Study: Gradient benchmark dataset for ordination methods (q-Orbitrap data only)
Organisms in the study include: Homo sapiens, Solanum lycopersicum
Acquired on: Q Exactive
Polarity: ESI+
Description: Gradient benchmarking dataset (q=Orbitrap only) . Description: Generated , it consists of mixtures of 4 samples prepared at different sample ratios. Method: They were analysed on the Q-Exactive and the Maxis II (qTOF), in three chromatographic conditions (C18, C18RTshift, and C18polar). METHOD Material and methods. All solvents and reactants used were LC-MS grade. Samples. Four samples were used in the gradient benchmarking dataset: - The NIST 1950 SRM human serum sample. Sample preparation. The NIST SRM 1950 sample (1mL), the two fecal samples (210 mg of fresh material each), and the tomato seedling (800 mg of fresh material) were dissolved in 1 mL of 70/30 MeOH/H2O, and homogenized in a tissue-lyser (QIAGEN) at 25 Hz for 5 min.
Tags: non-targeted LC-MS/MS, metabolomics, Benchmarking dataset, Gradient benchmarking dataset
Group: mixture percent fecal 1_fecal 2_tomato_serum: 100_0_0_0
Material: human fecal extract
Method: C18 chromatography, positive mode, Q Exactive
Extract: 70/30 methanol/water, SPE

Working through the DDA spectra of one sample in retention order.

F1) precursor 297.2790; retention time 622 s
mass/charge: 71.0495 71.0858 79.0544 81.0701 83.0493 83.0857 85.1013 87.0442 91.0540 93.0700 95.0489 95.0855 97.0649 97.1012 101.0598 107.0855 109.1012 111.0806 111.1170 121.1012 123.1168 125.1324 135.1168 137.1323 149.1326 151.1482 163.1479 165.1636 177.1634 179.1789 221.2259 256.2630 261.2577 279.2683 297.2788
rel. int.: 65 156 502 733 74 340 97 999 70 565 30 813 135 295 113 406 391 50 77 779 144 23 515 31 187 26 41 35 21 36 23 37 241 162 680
C19H37O2+; most likely C19H36O2 as [M+H]+. No structure assigned.
Fragment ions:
m/z 71.0495 C4H7O+
m/z 71.0858 C5H11+
m/z 79.0544 C6H7+
m/z 81.0701 C6H9+
m/z 83.0493 C5H7O+
m/z 83.0857 C6H11+
m/z 85.1013 C6H13+
m/z 87.0442 C4H7O2+
m/z 91.0540 C7H7+
m/z 93.0700 C7H9+
m/z 95.0855 C7H11+
m/z 97.0649 C6H9O+
m/z 97.1012 C7H13+
m/z 101.0598 C5H9O2+ loss of C14H28
m/z 107.0855 C8H11+ loss of C11H26O2
m/z 109.1012 C8H13+ loss of C11H24O2
m/z 111.0806 C7H11O+ loss of C12H26O
m/z 111.1170 C8H15+ loss of C11H22O2
m/z 149.1326 C11H17+ loss of C8H20O2
m/z 163.1479 C12H19+ loss of C7H18O2
m/z 261.2577 C19H33+ loss of 2 H2O
m/z 279.2683 C19H35O+ loss of H2O
m/z 297.2788 C19H37O2+ precursor

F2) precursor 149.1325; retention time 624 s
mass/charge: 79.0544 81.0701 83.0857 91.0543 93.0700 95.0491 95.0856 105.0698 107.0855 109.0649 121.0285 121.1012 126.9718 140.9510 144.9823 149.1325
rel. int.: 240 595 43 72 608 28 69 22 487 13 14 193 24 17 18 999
The ion is C11H17+. Co-elutes with F1, which gives this ion as a fragment: possibly formed in the source.
Fragment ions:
m/z 79.0544 C6H7+ loss of C5H10
m/z 81.0701 C6H9+ loss of C5H8
m/z 83.0857 C6H11+ loss of C5H6
m/z 91.0543 C7H7+ loss of C4H10
m/z 93.0700 C7H9+ loss of C4H8
m/z 95.0856 C7H11+ loss of C4H6
m/z 107.0855 C8H11+ loss of C3H6
m/z 149.1325 C11H17+ precursor

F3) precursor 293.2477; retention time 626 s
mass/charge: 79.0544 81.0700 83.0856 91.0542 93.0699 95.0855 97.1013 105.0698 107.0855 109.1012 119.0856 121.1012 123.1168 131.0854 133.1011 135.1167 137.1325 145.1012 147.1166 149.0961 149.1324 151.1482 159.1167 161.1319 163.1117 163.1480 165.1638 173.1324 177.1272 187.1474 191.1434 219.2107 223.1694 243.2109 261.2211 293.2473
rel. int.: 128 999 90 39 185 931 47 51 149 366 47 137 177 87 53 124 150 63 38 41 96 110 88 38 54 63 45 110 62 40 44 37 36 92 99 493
C19H33O2+; most likely C19H32O2 as [M+H]+. No structure assigned.
Fragment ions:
m/z 79.0544 C6H7+
m/z 81.0700 C6H9+
m/z 83.0856 C6H11+
m/z 93.0699 C7H9+
m/z 95.0855 C7H11+ loss of C12H22O2
m/z 97.1013 C7H13+ loss of C12H20O2
m/z 105.0698 C8H9+ loss of C11H24O2
m/z 107.0855 C8H11+ loss of C11H22O2
m/z 109.1012 C8H13+ loss of C11H20O2
m/z 119.0856 C9H11+ loss of C10H22O2
m/z 131.0854 C10H11+ loss of C9H22O2
m/z 137.1325 C10H17+ loss of C9H16O2
m/z 145.1012 C11H13+ loss of C8H20O2
m/z 149.0961 C10H13O+ loss of C9H20O
m/z 149.1324 C11H17+ loss of C8H16O2
m/z 151.1482 C11H19+ loss of C8H14O2
m/z 159.1167 C12H15+ loss of C7H18O2
m/z 163.1117 C11H15O+ loss of C8H18O
m/z 163.1480 C12H19+ loss of C7H14O2
m/z 165.1638 C12H21+ loss of C7H12O2
m/z 177.1272 C12H17O+ loss of C7H16O
m/z 191.1434 C13H19O+ loss of C6H14O
m/z 243.2109 C18H27+ loss of CH6O2
m/z 261.2211 C18H29O+ loss of CH4O
m/z 293.2473 C19H33O2+ precursor

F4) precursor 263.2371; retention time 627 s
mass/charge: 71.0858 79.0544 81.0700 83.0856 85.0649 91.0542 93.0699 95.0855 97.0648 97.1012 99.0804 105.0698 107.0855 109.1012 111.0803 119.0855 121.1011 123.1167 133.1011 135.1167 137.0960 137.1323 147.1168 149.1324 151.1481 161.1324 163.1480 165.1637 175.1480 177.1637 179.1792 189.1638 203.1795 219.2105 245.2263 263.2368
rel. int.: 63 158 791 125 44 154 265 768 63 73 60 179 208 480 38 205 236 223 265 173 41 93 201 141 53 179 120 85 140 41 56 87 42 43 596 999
The ion is C18H31O+. Class: Fatty Acyls.
Fragment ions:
m/z 71.0858 C5H11+ loss of C13H20O
m/z 79.0544 C6H7+ loss of C12H24O
m/z 81.0700 C6H9+ loss of C12H22O
m/z 83.0856 C6H11+ loss of C12H20O
m/z 85.0649 C5H9O+ loss of C13H22
m/z 91.0542 C7H7+ loss of C11H24O
m/z 93.0699 C7H9+ loss of C11H22O
m/z 95.0855 C7H11+ loss of C11H20O
m/z 97.0648 C6H9O+ loss of C12H22
m/z 97.1012 C7H13+ loss of C11H18O
m/z 99.0804 C6H11O+ loss of C12H20
m/z 105.0698 C8H9+ loss of C10H22O
m/z 107.0855 C8H11+ loss of C10H20O
m/z 109.1012 C8H13+ loss of C10H18O
m/z 111.0803 C7H11O+ loss of C11H20
m/z 119.0855 C9H11+ loss of C9H20O
m/z 137.0960 C9H13O+ loss of C9H18
m/z 137.1323 C10H17+ loss of C8H14O
m/z 147.1168 C11H15+ loss of C7H16O
m/z 149.1324 C11H17+ loss of C7H14O
m/z 151.1481 C11H19+ loss of C7H12O
m/z 161.1324 C12H17+ loss of C6H14O
m/z 163.1480 C12H19+ loss of C6H12O
m/z 165.1637 C12H21+ loss of C6H10O
m/z 175.1480 C13H19+ loss of C5H12O
m/z 177.1637 C13H21+ loss of C5H10O
m/z 179.1792 C13H23+ loss of C5H8O
m/z 189.1638 C14H21+ loss of C4H10O
m/z 203.1795 C15H23+ loss of C3H8O
m/z 219.2105 C16H27+ loss of C2H4O
m/z 245.2263 C18H29+ loss of H2O
m/z 263.2368 C18H31O+ precursor

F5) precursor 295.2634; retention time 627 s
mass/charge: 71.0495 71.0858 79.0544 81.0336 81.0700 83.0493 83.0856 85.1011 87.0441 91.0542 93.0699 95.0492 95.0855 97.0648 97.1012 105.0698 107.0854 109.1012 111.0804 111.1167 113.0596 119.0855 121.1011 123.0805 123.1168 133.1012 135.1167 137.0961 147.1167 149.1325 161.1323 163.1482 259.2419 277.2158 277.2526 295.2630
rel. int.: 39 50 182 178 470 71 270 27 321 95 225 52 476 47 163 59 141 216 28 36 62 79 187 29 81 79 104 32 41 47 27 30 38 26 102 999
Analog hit: FA 20:2 | [M+H]+ | delta -14.0157 | -CH2. So [M+H]+ of C19H34O2. Suggests one CH2 fewer (demethylated form or lower homolog). The formula is firmer than the structure.
Fragment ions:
m/z 71.0495 C4H7O+
m/z 71.0858 C5H11+
m/z 79.0544 C6H7+
m/z 81.0700 C6H9+
m/z 83.0493 C5H7O+
m/z 83.0856 C6H11+
m/z 85.1011 C6H13+
m/z 91.0542 C7H7+
m/z 93.0699 C7H9+
m/z 95.0492 C6H7O+
m/z 95.0855 C7H11+
m/z 97.0648 C6H9O+ loss of C13H26O
m/z 97.1012 C7H13+ loss of C12H22O2
m/z 105.0698 C8H9+ loss of C11H26O2
m/z 107.0854 C8H11+ loss of C11H24O2
m/z 109.1012 C8H13+ loss of C11H22O2
m/z 111.0804 C7H11O+ loss of C12H24O
m/z 111.1167 C8H15+ loss of C11H20O2
m/z 119.0855 C9H11+ loss of C10H24O2
m/z 123.0805 C8H11O+ loss of C11H24O
m/z 137.0961 C9H13O+ loss of C10H22O
m/z 147.1167 C11H15+ loss of C8H20O2
m/z 149.1325 C11H17+ loss of C8H18O2
m/z 161.1323 C12H17+ loss of C7H18O2
m/z 163.1482 C12H19+ loss of C7H16O2
m/z 259.2419 C19H31+ loss of 2 H2O
m/z 277.2526 C19H33O+ loss of H2O
m/z 295.2630 C19H35O2+ precursor

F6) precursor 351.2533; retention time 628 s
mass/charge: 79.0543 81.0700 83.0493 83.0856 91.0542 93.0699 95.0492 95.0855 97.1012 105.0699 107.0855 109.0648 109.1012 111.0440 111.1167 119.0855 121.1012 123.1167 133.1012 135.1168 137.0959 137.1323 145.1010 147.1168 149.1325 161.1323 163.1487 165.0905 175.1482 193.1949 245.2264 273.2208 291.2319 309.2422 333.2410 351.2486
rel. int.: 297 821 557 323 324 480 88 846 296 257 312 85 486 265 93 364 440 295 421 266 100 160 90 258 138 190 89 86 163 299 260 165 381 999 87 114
The ion is C21H35O4+.
Fragment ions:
m/z 79.0543 C6H7+
m/z 81.0700 C6H9+
m/z 83.0493 C5H7O+
m/z 83.0856 C6H11+
m/z 91.0542 C7H7+
m/z 93.0699 C7H9+
m/z 95.0492 C6H7O+
m/z 95.0855 C7H11+
m/z 97.1012 C7H13+
m/z 105.0699 C8H9+
m/z 107.0855 C8H11+
m/z 109.0648 C7H9O+
m/z 109.1012 C8H13+
m/z 111.0440 C6H7O2+
m/z 111.1167 C8H15+
m/z 119.0855 C9H11+
m/z 137.0959 C9H13O+
m/z 137.1323 C10H17+
m/z 145.1010 C11H13+
m/z 147.1168 C11H15+
m/z 149.1325 C11H17+
m/z 161.1323 C12H17+ loss of C9H18O4
m/z 163.1487 C12H19+ loss of C9H16O4
m/z 165.0905 C10H13O2+ loss of C11H22O2
m/z 175.1482 C13H19+ loss of C8H16O4
m/z 193.1949 C14H25+ loss of C7H10O4
m/z 245.2264 C18H29+ loss of C3H6O4
m/z 273.2208 C19H29O+ loss of C2H6O3
m/z 291.2319 C19H31O2+ loss of C2H4O2
m/z 309.2422 C19H33O3+ loss of C2H2O

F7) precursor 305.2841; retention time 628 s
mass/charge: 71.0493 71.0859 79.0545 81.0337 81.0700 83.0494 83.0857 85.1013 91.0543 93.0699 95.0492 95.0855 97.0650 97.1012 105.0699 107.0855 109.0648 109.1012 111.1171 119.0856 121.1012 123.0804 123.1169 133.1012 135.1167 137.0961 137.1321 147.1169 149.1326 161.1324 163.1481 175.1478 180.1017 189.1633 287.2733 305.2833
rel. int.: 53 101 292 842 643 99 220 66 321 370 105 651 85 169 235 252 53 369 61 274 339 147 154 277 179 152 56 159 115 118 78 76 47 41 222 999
The ion is C21H37O+.
Fragment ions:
m/z 71.0493 C4H7O+
m/z 71.0859 C5H11+
m/z 79.0545 C6H7+
m/z 81.0337 C5H5O+
m/z 81.0700 C6H9+
m/z 83.0494 C5H7O+
m/z 83.0857 C6H11+
m/z 85.1013 C6H13+
m/z 91.0543 C7H7+
m/z 93.0699 C7H9+
m/z 95.0492 C6H7O+
m/z 95.0855 C7H11+
m/z 97.0650 C6H9O+
m/z 97.1012 C7H13+
m/z 105.0699 C8H9+
m/z 107.0855 C8H11+ loss of C13H26O
m/z 109.0648 C7H9O+ loss of C14H28
m/z 109.1012 C8H13+ loss of C13H24O
m/z 111.1171 C8H15+ loss of C13H22O
m/z 119.0856 C9H11+ loss of C12H26O
m/z 123.0804 C8H11O+ loss of C13H26
m/z 137.0961 C9H13O+ loss of C12H24
m/z 137.1321 C10H17+ loss of C11H20O
m/z 147.1169 C11H15+ loss of C10H22O
m/z 149.1326 C11H17+ loss of C10H20O
m/z 161.1324 C12H17+ loss of C9H20O
m/z 163.1481 C12H19+ loss of C9H18O
m/z 175.1478 C13H19+ loss of C8H18O
m/z 189.1633 C14H21+ loss of C7H16O
m/z 287.2733 C21H35+ loss of H2O
m/z 305.2833 C21H37O+ precursor

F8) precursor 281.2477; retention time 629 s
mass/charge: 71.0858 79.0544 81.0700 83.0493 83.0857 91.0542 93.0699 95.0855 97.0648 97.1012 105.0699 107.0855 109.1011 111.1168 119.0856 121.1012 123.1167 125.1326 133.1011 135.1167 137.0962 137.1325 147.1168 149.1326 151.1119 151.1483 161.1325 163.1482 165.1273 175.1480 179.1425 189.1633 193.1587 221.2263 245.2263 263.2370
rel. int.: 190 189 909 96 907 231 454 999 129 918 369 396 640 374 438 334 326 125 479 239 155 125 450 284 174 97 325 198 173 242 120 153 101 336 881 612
The ion is C18H33O2+.
Fragment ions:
m/z 71.0858 C5H11+
m/z 79.0544 C6H7+
m/z 81.0700 C6H9+
m/z 83.0493 C5H7O+ loss of C13H26O
m/z 83.0857 C6H11+ loss of C12H22O2
m/z 91.0542 C7H7+ loss of C11H26O2
m/z 93.0699 C7H9+ loss of C11H24O2
m/z 95.0855 C7H11+ loss of C11H22O2
m/z 97.0648 C6H9O+ loss of C12H24O
m/z 97.1012 C7H13+ loss of C11H20O2
m/z 105.0699 C8H9+ loss of C10H24O2
m/z 107.0855 C8H11+ loss of C10H22O2
m/z 109.1011 C8H13+ loss of C10H20O2
m/z 111.1168 C8H15+ loss of C10H18O2
m/z 119.0856 C9H11+ loss of C9H22O2
m/z 125.1326 C9H17+ loss of C9H16O2
m/z 137.0962 C9H13O+ loss of C9H20O
m/z 137.1325 C10H17+ loss of C8H16O2
m/z 147.1168 C11H15+ loss of C7H18O2
m/z 149.1326 C11H17+ loss of C7H16O2
m/z 151.1119 C10H15O+ loss of C8H18O
m/z 151.1483 C11H19+ loss of C7H14O2
m/z 163.1482 C12H19+ loss of C6H14O2
m/z 165.1273 C11H17O+ loss of C7H16O
m/z 179.1425 C12H19O+ loss of C6H14O
m/z 193.1587 C13H21O+ loss of C5H12O
m/z 221.2263 C16H29+ loss of C2H4O2
m/z 245.2263 C18H29+ loss of 2 H2O
m/z 263.2370 C18H31O+ loss of H2O

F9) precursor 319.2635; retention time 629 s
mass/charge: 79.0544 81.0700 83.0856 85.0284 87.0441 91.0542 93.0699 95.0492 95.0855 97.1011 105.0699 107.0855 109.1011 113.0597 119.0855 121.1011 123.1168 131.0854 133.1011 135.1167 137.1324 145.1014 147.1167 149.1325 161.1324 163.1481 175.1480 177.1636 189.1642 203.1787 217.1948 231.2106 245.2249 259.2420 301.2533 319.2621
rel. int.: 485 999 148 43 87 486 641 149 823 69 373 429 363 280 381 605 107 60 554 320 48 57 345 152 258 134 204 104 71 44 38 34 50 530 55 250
The ion is C21H35O2+.
Fragment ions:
m/z 79.0544 C6H7+
m/z 81.0700 C6H9+
m/z 83.0856 C6H11+
m/z 85.0284 C4H5O2+
m/z 87.0441 C4H7O2+
m/z 91.0542 C7H7+
m/z 93.0699 C7H9+
m/z 95.0492 C6H7O+
m/z 95.0855 C7H11+
m/z 97.1011 C7H13+
m/z 105.0699 C8H9+
m/z 107.0855 C8H11+
m/z 109.1011 C8H13+
m/z 113.0597 C6H9O2+
m/z 119.0855 C9H11+
m/z 131.0854 C10H11+ loss of C11H24O2
m/z 137.1324 C10H17+ loss of C11H18O2
m/z 145.1014 C11H13+ loss of C10H22O2
m/z 147.1167 C11H15+ loss of C10H20O2
m/z 149.1325 C11H17+ loss of C10H18O2
m/z 161.1324 C12H17+ loss of C9H18O2
m/z 163.1481 C12H19+ loss of C9H16O2
m/z 175.1480 C13H19+ loss of C8H16O2
m/z 177.1636 C13H21+ loss of C8H14O2
m/z 189.1642 C14H21+ loss of C7H14O2
m/z 203.1787 C15H23+ loss of C6H12O2
m/z 259.2420 C19H31+ loss of C2H4O2
m/z 301.2533 C21H33O+ loss of H2O
m/z 319.2621 C21H35O2+ precursor

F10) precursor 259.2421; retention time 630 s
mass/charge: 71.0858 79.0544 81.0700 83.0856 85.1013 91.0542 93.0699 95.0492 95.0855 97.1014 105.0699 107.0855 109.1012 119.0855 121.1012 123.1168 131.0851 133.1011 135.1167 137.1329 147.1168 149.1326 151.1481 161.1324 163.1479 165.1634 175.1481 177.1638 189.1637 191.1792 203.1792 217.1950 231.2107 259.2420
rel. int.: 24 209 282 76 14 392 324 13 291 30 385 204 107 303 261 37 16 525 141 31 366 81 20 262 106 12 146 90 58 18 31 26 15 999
The ion is C19H31+.
Fragment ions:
m/z 71.0858 C5H11+ loss of C14H20
m/z 79.0544 C6H7+ loss of C13H24
m/z 81.0700 C6H9+ loss of C13H22
m/z 83.0856 C6H11+ loss of C13H20
m/z 91.0542 C7H7+ loss of C12H24
m/z 93.0699 C7H9+ loss of C12H22
m/z 95.0855 C7H11+ loss of C12H20
m/z 97.1014 C7H13+ loss of C12H18
m/z 105.0699 C8H9+ loss of C11H22
m/z 107.0855 C8H11+ loss of C11H20
m/z 109.1012 C8H13+ loss of C11H18
m/z 119.0855 C9H11+ loss of C10H20
m/z 137.1329 C10H17+ loss of C9H14
m/z 147.1168 C11H15+ loss of C8H16
m/z 149.1326 C11H17+ loss of C8H14
m/z 161.1324 C12H17+ loss of C7H14
m/z 163.1479 C12H19+ loss of C7H12
m/z 175.1481 C13H19+ loss of C6H12
m/z 177.1638 C13H21+ loss of C6H10
m/z 189.1637 C14H21+ loss of C5H10
m/z 203.1792 C15H23+ loss of C4H8
m/z 217.1950 C16H25+ loss of C3H6
m/z 259.2420 C19H31+ precursor

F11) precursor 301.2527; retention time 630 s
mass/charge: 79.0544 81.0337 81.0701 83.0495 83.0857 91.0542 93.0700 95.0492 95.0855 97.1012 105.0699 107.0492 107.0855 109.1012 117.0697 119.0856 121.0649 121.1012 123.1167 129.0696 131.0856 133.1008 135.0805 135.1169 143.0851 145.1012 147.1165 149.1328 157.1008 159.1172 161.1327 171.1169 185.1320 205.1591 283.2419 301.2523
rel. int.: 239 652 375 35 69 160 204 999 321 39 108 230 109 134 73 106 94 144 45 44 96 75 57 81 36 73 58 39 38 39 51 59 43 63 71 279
The ion is C21H33O+.
Fragment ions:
m/z 79.0544 C6H7+
m/z 81.0337 C5H5O+
m/z 81.0701 C6H9+
m/z 83.0857 C6H11+
m/z 91.0542 C7H7+
m/z 93.0700 C7H9+
m/z 95.0492 C6H7O+
m/z 95.0855 C7H11+
m/z 105.0699 C8H9+ loss of C13H24O
m/z 107.0492 C7H7O+ loss of C14H26
m/z 107.0855 C8H11+ loss of C13H22O
m/z 109.1012 C8H13+ loss of C13H20O
m/z 117.0697 C9H9+ loss of C12H24O
m/z 119.0856 C9H11+ loss of C12H22O
m/z 121.0649 C8H9O+ loss of C13H24
m/z 129.0696 C10H9+ loss of C11H24O
m/z 131.0856 C10H11+ loss of C11H22O
m/z 135.0805 C9H11O+ loss of C12H22
m/z 145.1012 C11H13+ loss of C10H20O
m/z 147.1165 C11H15+ loss of C10H18O
m/z 161.1327 C12H17+ loss of C9H16O
m/z 171.1169 C13H15+ loss of C8H18O
m/z 185.1320 C14H17+ loss of C7H16O
m/z 205.1591 C14H21O+ loss of C7H12
m/z 283.2419 C21H31+ loss of H2O
m/z 301.2523 C21H33O+ precursor

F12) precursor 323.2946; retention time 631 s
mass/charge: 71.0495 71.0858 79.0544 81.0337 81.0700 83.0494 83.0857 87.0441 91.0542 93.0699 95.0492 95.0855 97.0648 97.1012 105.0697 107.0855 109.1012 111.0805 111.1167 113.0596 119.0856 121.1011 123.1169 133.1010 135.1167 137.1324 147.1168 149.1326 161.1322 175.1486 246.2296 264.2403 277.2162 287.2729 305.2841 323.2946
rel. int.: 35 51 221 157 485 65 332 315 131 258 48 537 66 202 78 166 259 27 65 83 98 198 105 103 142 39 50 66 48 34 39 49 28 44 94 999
Level 3: related to FA 20:2, with +CH2 (+14.0157 Da). Likely C21H38O2, observed as [M+H]+. Probably one more CH2 (methylated form or homolog); the site is not known. The link is tentative.
Fragment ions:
m/z 79.0544 C6H7+
m/z 81.0700 C6H9+
m/z 83.0494 C5H7O+
m/z 83.0857 C6H11+
m/z 91.0542 C7H7+
m/z 93.0699 C7H9+
m/z 95.0855 C7H11+
m/z 97.0648 C6H9O+
m/z 97.1012 C7H13+
m/z 105.0697 C8H9+
m/z 107.0855 C8H11+
m/z 109.1012 C8H13+
m/z 111.0805 C7H11O+
m/z 111.1167 C8H15+
m/z 119.0856 C9H11+
m/z 137.1324 C10H17+ loss of C11H22O2
m/z 147.1168 C11H15+ loss of C10H24O2
m/z 149.1326 C11H17+ loss of C10H22O2
m/z 161.1322 C12H17+ loss of C9H22O2
m/z 175.1486 C13H19+ loss of C8H20O2
m/z 287.2729 C21H35+ loss of 2 H2O
m/z 305.2841 C21H37O+ loss of H2O
m/z 323.2946 C21H39O2+ precursor

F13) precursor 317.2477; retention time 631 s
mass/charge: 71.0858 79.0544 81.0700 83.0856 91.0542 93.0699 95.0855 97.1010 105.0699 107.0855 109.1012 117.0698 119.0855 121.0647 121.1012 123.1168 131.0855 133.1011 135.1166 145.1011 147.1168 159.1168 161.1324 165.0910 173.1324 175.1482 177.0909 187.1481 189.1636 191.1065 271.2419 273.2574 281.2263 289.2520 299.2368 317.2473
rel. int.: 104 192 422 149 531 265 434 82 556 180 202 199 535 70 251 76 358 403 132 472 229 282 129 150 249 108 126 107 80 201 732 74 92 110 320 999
The ion is C21H33O2+.
Fragment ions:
m/z 71.0858 C5H11+
m/z 79.0544 C6H7+
m/z 81.0700 C6H9+
m/z 83.0856 C6H11+
m/z 91.0542 C7H7+
m/z 93.0699 C7H9+
m/z 95.0855 C7H11+
m/z 97.1010 C7H13+
m/z 105.0699 C8H9+
m/z 107.0855 C8H11+
m/z 109.1012 C8H13+
m/z 117.0698 C9H9+
m/z 119.0855 C9H11+ loss of C12H22O2
m/z 121.0647 C8H9O+ loss of C13H24O
m/z 131.0855 C10H11+ loss of C11H22O2
m/z 145.1011 C11H13+ loss of C10H20O2
m/z 147.1168 C11H15+ loss of C10H18O2
m/z 159.1168 C12H15+ loss of C9H18O2
m/z 161.1324 C12H17+ loss of C9H16O2
m/z 165.0910 C10H13O2+ loss of C11H20
m/z 173.1324 C13H17+ loss of C8H16O2
m/z 175.1482 C13H19+ loss of C8H14O2
m/z 177.0909 C11H13O2+ loss of C10H20
m/z 187.1481 C14H19+ loss of C7H14O2
m/z 189.1636 C14H21+ loss of C7H12O2
m/z 191.1065 C12H15O2+ loss of C9H18
m/z 271.2419 C20H31+ loss of CH2O2
m/z 273.2574 C20H33+ loss of CO2
m/z 281.2263 C21H29+ loss of 2 H2O
m/z 289.2520 C20H33O+ loss of CO
m/z 299.2368 C21H31O+ loss of H2O
m/z 317.2473 C21H33O2+ precursor

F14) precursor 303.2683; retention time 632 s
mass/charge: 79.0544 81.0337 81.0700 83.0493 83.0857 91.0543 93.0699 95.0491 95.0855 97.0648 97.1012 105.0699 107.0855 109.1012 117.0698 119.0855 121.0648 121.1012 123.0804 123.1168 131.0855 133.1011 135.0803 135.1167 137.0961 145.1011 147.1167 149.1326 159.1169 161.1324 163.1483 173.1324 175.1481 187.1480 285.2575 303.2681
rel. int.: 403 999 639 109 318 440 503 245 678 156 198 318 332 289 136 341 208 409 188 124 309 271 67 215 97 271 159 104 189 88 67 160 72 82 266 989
The ion is C21H35O+.
Fragment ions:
m/z 79.0544 C6H7+
m/z 81.0337 C5H5O+
m/z 81.0700 C6H9+
m/z 83.0493 C5H7O+
m/z 83.0857 C6H11+
m/z 91.0543 C7H7+
m/z 93.0699 C7H9+
m/z 95.0491 C6H7O+
m/z 95.0855 C7H11+
m/z 97.0648 C6H9O+
m/z 97.1012 C7H13+
m/z 105.0699 C8H9+ loss of C13H26O
m/z 107.0855 C8H11+ loss of C13H24O
m/z 109.1012 C8H13+ loss of C13H22O
m/z 117.0698 C9H9+ loss of C12H26O
m/z 119.0855 C9H11+ loss of C12H24O
m/z 121.0648 C8H9O+ loss of C13H26
m/z 123.0804 C8H11O+ loss of C13H24
m/z 131.0855 C10H11+ loss of C11H24O
m/z 135.0803 C9H11O+ loss of C12H24
m/z 137.0961 C9H13O+ loss of C12H22
m/z 145.1011 C11H13+ loss of C10H22O
m/z 147.1167 C11H15+ loss of C10H20O
m/z 149.1326 C11H17+ loss of C10H18O
m/z 159.1169 C12H15+ loss of C9H20O
m/z 161.1324 C12H17+ loss of C9H18O
m/z 163.1483 C12H19+ loss of C9H16O
m/z 173.1324 C13H17+ loss of C8H18O
m/z 175.1481 C13H19+ loss of C8H16O
m/z 187.1480 C14H19+ loss of C7H16O
m/z 285.2575 C21H33+ loss of H2O
m/z 303.2681 C21H35O+ precursor

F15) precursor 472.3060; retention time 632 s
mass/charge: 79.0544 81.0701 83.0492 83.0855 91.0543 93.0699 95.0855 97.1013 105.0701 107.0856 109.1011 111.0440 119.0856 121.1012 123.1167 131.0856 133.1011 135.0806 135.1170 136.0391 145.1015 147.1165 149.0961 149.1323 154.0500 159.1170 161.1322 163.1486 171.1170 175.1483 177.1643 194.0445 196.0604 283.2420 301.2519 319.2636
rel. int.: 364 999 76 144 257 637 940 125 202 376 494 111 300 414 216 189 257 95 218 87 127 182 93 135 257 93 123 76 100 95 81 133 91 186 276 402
The ion is C28H42NO5+.
Fragment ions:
m/z 79.0544 C6H7+
m/z 81.0701 C6H9+
m/z 83.0492 C5H7O+
m/z 83.0855 C6H11+
m/z 91.0543 C7H7+
m/z 93.0699 C7H9+
m/z 95.0855 C7H11+
m/z 97.1013 C7H13+
m/z 105.0701 C8H9+
m/z 107.0856 C8H11+
m/z 109.1011 C8H13+
m/z 111.0440 C6H7O2+
m/z 119.0856 C9H11+
m/z 131.0856 C10H11+
m/z 135.0806 C9H11O+
m/z 136.0391 C7H6NO2+
m/z 145.1015 C11H13+
m/z 147.1165 C11H15+
m/z 149.0961 C10H13O+
m/z 149.1323 C11H17+
m/z 154.0500 C7H8NO3+
m/z 159.1170 C12H15+
m/z 161.1322 C12H17+
m/z 163.1486 C12H19+
m/z 171.1170 C13H15+
m/z 175.1483 C13H19+
m/z 177.1643 C13H21+
m/z 194.0445 C9H8NO4+
m/z 196.0604 C9H10NO4+
m/z 283.2420 C21H31+ loss of C7H11NO5
m/z 301.2519 C21H33O+ loss of C7H9NO4
m/z 319.2636 C21H35O2+ loss of C7H7NO3

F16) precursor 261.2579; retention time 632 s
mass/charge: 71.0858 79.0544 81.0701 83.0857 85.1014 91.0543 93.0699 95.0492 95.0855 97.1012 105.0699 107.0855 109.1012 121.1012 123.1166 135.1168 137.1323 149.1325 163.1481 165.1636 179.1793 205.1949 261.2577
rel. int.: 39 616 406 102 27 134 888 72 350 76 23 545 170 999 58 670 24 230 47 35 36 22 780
The ion is C19H33+.
Fragment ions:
m/z 79.0544 C6H7+ loss of C13H26
m/z 81.0701 C6H9+ loss of C13H24
m/z 83.0857 C6H11+ loss of C13H22
m/z 91.0543 C7H7+ loss of C12H26
m/z 93.0699 C7H9+ loss of C12H24
m/z 95.0855 C7H11+ loss of C12H22
m/z 97.1012 C7H13+ loss of C12H20
m/z 107.0855 C8H11+ loss of C11H22
m/z 109.1012 C8H13+ loss of C11H20
m/z 149.1325 C11H17+ loss of C8H16
m/z 163.1481 C12H19+ loss of C7H14
m/z 261.2577 C19H33+ precursor

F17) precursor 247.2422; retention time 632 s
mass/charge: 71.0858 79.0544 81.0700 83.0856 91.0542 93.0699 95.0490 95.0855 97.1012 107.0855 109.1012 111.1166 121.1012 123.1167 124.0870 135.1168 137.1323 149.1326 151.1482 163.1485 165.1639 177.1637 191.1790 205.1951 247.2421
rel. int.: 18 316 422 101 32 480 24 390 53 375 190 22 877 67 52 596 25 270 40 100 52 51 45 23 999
The ion is C18H31+.
Fragment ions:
m/z 79.0544 C6H7+ loss of C12H24
m/z 81.0700 C6H9+ loss of C12H22
m/z 83.0856 C6H11+ loss of C12H20
m/z 93.0699 C7H9+ loss of C11H22
m/z 95.0855 C7H11+ loss of C11H20
m/z 97.1012 C7H13+ loss of C11H18
m/z 107.0855 C8H11+ loss of C10H20
m/z 109.1012 C8H13+ loss of C10H18
m/z 149.1326 C11H17+ loss of C7H14
m/z 151.1482 C11H19+ loss of C7H12
m/z 163.1485 C12H19+ loss of C6H12
m/z 165.1639 C12H21+ loss of C6H10
m/z 177.1637 C13H21+ loss of C5H10
m/z 191.1790 C14H23+ loss of C4H8
m/z 247.2421 C18H31+ precursor

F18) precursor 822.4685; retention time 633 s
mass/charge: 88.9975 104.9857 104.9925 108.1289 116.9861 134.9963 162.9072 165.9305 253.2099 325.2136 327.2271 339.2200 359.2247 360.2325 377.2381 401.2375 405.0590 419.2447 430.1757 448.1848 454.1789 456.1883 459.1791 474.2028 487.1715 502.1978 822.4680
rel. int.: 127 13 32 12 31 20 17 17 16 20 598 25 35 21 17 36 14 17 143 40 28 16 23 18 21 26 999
Unknown.
